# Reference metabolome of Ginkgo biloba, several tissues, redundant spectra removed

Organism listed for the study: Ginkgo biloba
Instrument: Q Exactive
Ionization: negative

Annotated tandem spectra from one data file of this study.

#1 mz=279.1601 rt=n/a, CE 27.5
106.0409	7
119.0488	2
121.0283	5
205.1591	7	C14H21O- (C2H2O3 lost)
217.1591	3
233.1544	58	C15H21O2- (CH2O2 lost)
234.1579	3
235.1700	100	C15H23O2- (CO2 lost)
236.1729	7
279.1601	98	precursor
Which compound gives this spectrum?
Composition C16H23O4-; not identified further.

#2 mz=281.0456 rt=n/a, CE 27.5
59.0124	3
153.0909	3
180.0572	8
193.1227	6
208.0524	5
209.0602	67	C14H9O2- (C2O3 lost)
210.0636	4
253.0505	55	C15H9O4- (CO lost)
254.0544	3
281.0456	100	precursor
Annotation?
Ion C16H9O5-, likely [M-H]- of C16H10O5; structure open.

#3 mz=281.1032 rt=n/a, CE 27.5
59.0124	4
134.0359	3
163.1119	10
175.1119	7
191.1070	30
193.1227	34	C12H17O2- (C2O4 lost)
201.0914	4
219.1022	100	C13H15O3- (CH2O3 lost)
220.1054	4
281.1032	14	precursor
Annotation?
Composition C14H17O6-; not identified further.

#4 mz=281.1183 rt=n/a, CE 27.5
59.0132	19	C2H3O2-
93.0332	7
119.0489	17
145.0285	5
159.0441	19
249.0919	8	C17H13O2- (CH4O lost)
265.0870	33	C17H13O3- (CH4 lost)
266.0948	81	C17H14O3-•
267.0984	5
281.1181	100	precursor
What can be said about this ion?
Ion C18H17O3-, likely [M-H]- of C18H18O3; structure open.

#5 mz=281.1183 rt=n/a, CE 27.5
59.0124	5
93.0332	6
119.0489	16
135.0440	3
145.0284	4
159.0441	19
249.0921	7	C17H13O2- (CH4O lost)
265.0870	25	C17H13O3- (CH4 lost)
266.0948	41	C17H14O3-•
281.1183	100	precursor
Annotation?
Ion C18H17O3-, likely [M-H]- of C18H18O3; structure open.
